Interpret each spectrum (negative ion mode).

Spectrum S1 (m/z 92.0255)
strong (>30%): 65.0146 [C3HN2- loss of HCN] 92.0256 [C4H2N3- precursor]
medium (5-30%): 41.0146 50.0037 [C3N- loss of CH2N2]
weak (<5%): 64.0067
Identity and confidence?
Ion C4H2N3-, likely [M-H]- of C4H3N3; structure open. (p = 0.99). Elutes at 1.5 min. Energy setting: 77.

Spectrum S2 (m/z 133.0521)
strong (>30%): 65.0146 [C3HN2- loss of C3H4N2] 106.0413 [C5H4N3- loss of HCN] 133.0524 [C6H5N4- precursor]
medium (5-30%): 91.0302 [C5H3N2- loss of CH2N2] 92.0257 [C4H2N3- loss of C2H3N] 41.0146 81.0461 41.9987
weak (<5%): 82.0415 66.0100 68.0263 92.0330 67.0302 40.0193 76.0709 48.9668
What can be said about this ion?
Composition C6H5N4-; not identified further. (p = 1.00). Elutes at 1.5 min. Energy setting: 77.

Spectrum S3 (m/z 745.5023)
strong (>30%): 253.2174 [C16H29O2-] 281.2487 [C18H33O2-]
medium (5-30%): 78.9591 [O3P-] 152.9960 [C3H6O5P-] 745.5028 [C40H74O10P- precursor] 279.2329 [C18H31O2-]
weak (<5%): 171.0066 509.2885 267.2334 255.2329
What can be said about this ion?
Fragments are those of a phosphatidylglycerol (or its isomer BMP). Mass fits PG 16:1_18:1, C40H75O10P, as [M-H]-. Elutes at 1.6 min. Energy setting: 77.

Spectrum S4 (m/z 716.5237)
strong (>30%): 281.2487 [C18H33O2-] 255.2331 [C16H31O2-]
medium (5-30%): 78.9591 [O3P-] 253.2175 [C16H29O2-] 140.0120 [C2H7NO4P-]
weak (<5%): 196.0384 254.2208 283.2626 452.2798 282.2516
Which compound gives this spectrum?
Level 3: PE 16:0_18:1 | C39H76NO8P | [M-H]-. Elutes at 1.6 min. Energy setting: 77.

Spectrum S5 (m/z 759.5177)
strong (>30%): 267.2332 [C17H31O2-] 281.2488 [C18H33O2-]
medium (5-30%): 253.2175 [C16H29O2-] 152.9960 [C3H6O5P-] 295.2643 [C19H35O2-] 759.5164 [C41H76O10P- precursor]
weak (<5%): 171.0066 [C3H8O6P-] 509.2887
Annotation?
Lipid: PG 17:1_18:1 (C41H77O10P, [M-H]-). Elutes at 1.6 min. Energy setting: 77.

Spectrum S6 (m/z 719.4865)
strong (>30%): 253.2176 [C16H29O2-] 255.2330 [C16H31O2-]
medium (5-30%): 78.9591 [O3P-] 152.9961 [C3H6O5P-] 719.4869 [C38H72O10P- precursor] 281.2490 [C18H33O2-]
weak (<5%): 171.0067 483.2733 227.2018
Identity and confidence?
phosphatidylglycerol (or its isomer BMP); PG 16:0_16:1; C38H73O10P; [M-H]-. Elutes at 1.6 min. Energy setting: 77.

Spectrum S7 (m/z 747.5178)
strong (>30%): 281.2488 [C18H33O2-] 255.2332 [C16H31O2-]
medium (5-30%): 78.9591 [O3P-] 152.9961 [C3H6O5P-] 747.5187 [C40H76O10P- precursor]
weak (<5%): 253.2175 [C16H29O2-] 171.0067 483.2737
What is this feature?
Level 3: PG 16:0_18:1 | C40H77O10P | [M-H]-. Elutes at 1.6 min. Energy setting: 77.

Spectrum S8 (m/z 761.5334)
strong (>30%): 295.2645 [C19H35O2-] 255.2332 [C16H31O2-]
medium (5-30%): 281.2489 [C18H33O2-] 152.9961 [C3H6O5P-] 253.2174 [C16H29O2-] 269.2482 [C17H33O2-] 761.5344 [C41H78O10P- precursor] 171.0068 [C3H8O6P-]
weak (<5%): 267.2332 [C17H31O2-] 297.2429 483.2745 268.2375
Which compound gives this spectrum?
Lipid: PG 16:0_19:1 (C41H79O10P, [M-H]-). Elutes at 1.6 min. Energy setting: 77.

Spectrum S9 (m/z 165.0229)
strong (>30%): 96.9603 [HO4S- loss of C5H8] 165.0230 [C5H9O4S- precursor]
medium (5-30%): 95.9524 79.9575 93.0349
weak (<5%): 92.0271
Best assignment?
Composition C5H9O4S-; not identified further. Class: Organic sulfuric acids and derivatives. (p = 1.00). Elutes at 1.6 min. Energy setting: 77.

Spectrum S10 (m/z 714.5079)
strong (>30%): 253.2176 [C16H29O2-] 281.2488 [C18H33O2-]
medium (5-30%): 78.9592 [O3P-] 140.0121 [C2H7NO4P-]
weak (<5%): 267.2333 [C17H31O2-] 196.0382 279.2331
Annotation?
Fragments are those of a phosphatidylethanolamine. Mass fits PE 16:1_18:1, C39H74NO8P, as [M-H]-. Elutes at 1.6 min. Energy setting: 77.

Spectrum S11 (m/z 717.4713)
strong (>30%): 281.2488 [C18H33O2-] 282.2521 255.2331 [C16H31O2-] 78.9591 [O3P-]
medium (5-30%): 256.2366 253.2175 [C16H29O2-] 140.0120 254.2210 196.0383
weak (<5%): 283.2623 152.9962 453.2825
What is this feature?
Composition C38H70O10P-; not identified further. Class: Glycerophospholipids. (p = 1.00). Elutes at 1.6 min. Energy setting: 77.

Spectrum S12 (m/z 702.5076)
strong (>30%): 267.2331 [C17H31O2-] 255.2331 [C16H31O2-]
medium (5-30%): 78.9591 [O3P-]
weak (<5%): 140.0120 [C2H7NO4P-] 253.2177 [C16H29O2-] 196.0386 452.2798 281.2491
Best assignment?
[M-H]- of PE 16:0_17:1, C38H74NO8P (rule-based lipid annotation). Chain lengths come from the fragments; sn-positions and double-bond positions are open. Elutes at 1.6 min. Energy setting: 77.

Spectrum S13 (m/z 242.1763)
strong (>30%): 242.1764 [C13H24NO3- precursor] 225.1499 [C13H21O3- loss of NH3] 181.1600 [C12H21O- loss of CH3NO2]
medium (5-30%): 224.1660 [C13H22NO2- loss of H2O]
weak (<5%): 198.1871 [C12H24NO- loss of CO2]
Annotation?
Ion C13H24NO3-, likely [M-H]- of C13H25NO3; structure open. Class: Fatty Acyls. (p = 1.00). Elutes at 1.6 min. Energy setting: 77.
Structure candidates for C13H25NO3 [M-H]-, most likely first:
- 13-amino-13-oxotridecanoic acid, NC(=O)CCCCCCCCCCCC(=O)O (in silico), p=0.17
- none of these, p=0.83

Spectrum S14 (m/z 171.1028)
strong (>30%): 171.1029 [C9H15O3- precursor] 127.1130 [C8H15O- loss of CO2] 153.0923 [C9H13O2- loss of H2O]
medium (5-30%): 111.0817 [C7H11O- loss of C2H4O2] 59.0139 [C2H3O2-] 71.0504 [C4H7O-] 99.0816 [C6H11O- loss of C3H4O2] 83.0504 [C5H7O- loss of C4H8O2] 57.0346 [C3H5O-]
weak (<5%): 73.0297 [C3H5O2- loss of C6H10O] 97.0662 [C6H9O- loss of C3H6O2] 125.0974 [C8H13O- loss of CH2O2] 41.0033 [C2HO-] 85.0657 [C5H9O- loss of C4H6O2] 65.0147 144.0566 109.0653 [C7H9O- loss of C2H6O2] 87.0454 105.0462 141.0372 127.0767
Which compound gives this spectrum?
Composition C9H15O3-; not identified further. (p = 1.00). Elutes at 1.6 min. Energy setting: 77.

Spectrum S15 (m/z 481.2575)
strong (>30%): 253.2174 [C16H29O2-]
medium (5-30%): 78.9591 [O3P-] 152.9960 [C3H6O5P-]
What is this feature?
Level 3: LPG 16:1 | C22H43O9P | [M-H]-. The chain is known only by its carbons and double bonds. Elutes at 1.6 min. Energy setting: 77.

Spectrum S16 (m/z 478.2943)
strong (>30%): 281.2488 [C18H33O2-]
medium (5-30%): 78.9591 [O3P-]
weak (<5%): 196.0382 [C5H11NO5P-] 140.0120
Which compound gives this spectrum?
LPE 18:1, C23H46NO7P, [M-H]-; lysophosphatidylethanolamine by its class-specific fragments. Elutes at 1.6 min. Energy setting: 77.

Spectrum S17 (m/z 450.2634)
strong (>30%): 253.2177 [C16H29O2-]
medium (5-30%): 78.9592 [O3P-]
weak (<5%): 196.0383 214.0492
Annotation?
lysophosphatidylethanolamine; LPE 16:1; C21H42NO7P; [M-H]-. Elutes at 1.6 min. Energy setting: 77.

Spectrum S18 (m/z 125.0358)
strong (>30%): 41.9986 [CNO- loss of C4H5NO] 125.0359 [C5H5N2O2- precursor]
weak (<5%): 41.0146 82.0413
Best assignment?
Composition C5H5N2O2-; not identified further. (p = 0.99). Elutes at 1.6 min. Energy setting: 77.
Structure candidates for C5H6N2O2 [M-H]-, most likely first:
- Thymine, Cc1cnc(O)nc1O, p=0.10
- none of these, p=0.90

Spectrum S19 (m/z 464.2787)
strong (>30%): 267.2333 [C17H31O2-]
medium (5-30%): 78.9592 [O3P-]
weak (<5%): 196.0387
Identity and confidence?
LPE 17:1, C22H44NO7P, [M-H]-; lysophosphatidylethanolamine by its class-specific fragments. Elutes at 1.6 min. Energy setting: 77.

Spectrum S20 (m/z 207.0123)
strong (>30%): 207.0124 [C10H7O3S- precursor]
medium (5-30%): 79.9575 107.0364 143.0507 [C10H7O- loss of O2S] 76.9949 65.0147
What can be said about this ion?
Ion C10H7O3S-, likely [M-H]- of C10H8O3S; structure open. (p = 0.95). Elutes at 1.6 min. Energy setting: 77.
Structure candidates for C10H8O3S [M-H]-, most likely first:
- 1-naphthalenesulfonate, O=S(=O)(O)c1cccc2ccccc12, p=0.22
- 2-Naphthalenesulfonic acid, O=S(=O)(O)c1ccc2ccccc2c1, p=0.14
- none of these, p=0.64

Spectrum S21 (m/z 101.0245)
strong (>30%): 73.0296 [C3H5O2- loss of CO] 101.0247 [C4H5O3- precursor] 59.0142 [C2H3O2- loss of C2H2O]
Best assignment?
Ion C4H5O3-, likely [M-H]- of C4H6O3; structure open. (p = 0.99). Elutes at 1.7 min. Energy setting: 77.

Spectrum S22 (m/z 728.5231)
strong (>30%): 267.2331 [C17H31O2-] 281.2485 [C18H33O2-]
medium (5-30%): 78.9592 [O3P-] 253.2181 [C16H29O2-]
weak (<5%): 267.1957 295.2636 [C19H35O2-] 140.0117 196.0384 331.0770
What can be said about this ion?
PE 17:1_18:1, C40H76NO8P, [M-H]-; phosphatidylethanolamine by its class-specific fragments. Elutes at 1.7 min. Energy setting: 77.

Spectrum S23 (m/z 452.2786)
strong (>30%): 255.2332 [C16H31O2-]
medium (5-30%): 78.9592 [O3P-] 196.0383 [C5H11NO5P-]
weak (<5%): 140.0118 [C2H7NO4P-] 452.2792 [C21H43NO7P- precursor] 255.1828
What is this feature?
LPE 16:0, C21H44NO7P, [M-H]-; lysophosphatidylethanolamine by its class-specific fragments. Elutes at 1.7 min. Energy setting: 77.

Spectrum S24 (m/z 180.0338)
strong (>30%): 79.9576 180.0338 [C5H10NO4S- precursor]
medium (5-30%): 116.0716 [C5H10NO2- loss of O2S]
weak (<5%): 141.9421
Annotation?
Ion C5H10NO4S-, likely [M-H]- of C5H11NO4S; structure open. (p = 0.93). Elutes at 1.8 min. Energy setting: 77.
Structure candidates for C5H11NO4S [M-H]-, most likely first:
- Acamprosate, CC(=O)NCCCS(=O)(=O)O, p=0.36
- 2-(propanoylamino)ethanesulfonic acid, CCC(=O)NCCS(=O)(=O)O, p=0.13
- none of these, p=0.51

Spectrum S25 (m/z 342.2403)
strong (>30%): 116.0718 [C5H10NO2-] 342.2410 [C17H32N3O4- precursor] 298.2504 [C16H32N3O2- loss of CO2] 185.1660 [C10H21N2O-]
medium (5-30%): 130.0878 [C6H12NO2-] 225.1613 [C12H21N2O2-] 129.1038 [C6H13N2O-] 241.1796
weak (<5%): 175.8068 193.2352 146.0205 185.2385 178.8132 263.9698 242.1909 55.0532 259.1462 105.0894
Annotation?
Composition C17H32N3O4-; not identified further. (p = 1.00). Elutes at 1.9 min. Energy setting: 77.

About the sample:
MS platform: Thermo Orbitrap Exploris 240
This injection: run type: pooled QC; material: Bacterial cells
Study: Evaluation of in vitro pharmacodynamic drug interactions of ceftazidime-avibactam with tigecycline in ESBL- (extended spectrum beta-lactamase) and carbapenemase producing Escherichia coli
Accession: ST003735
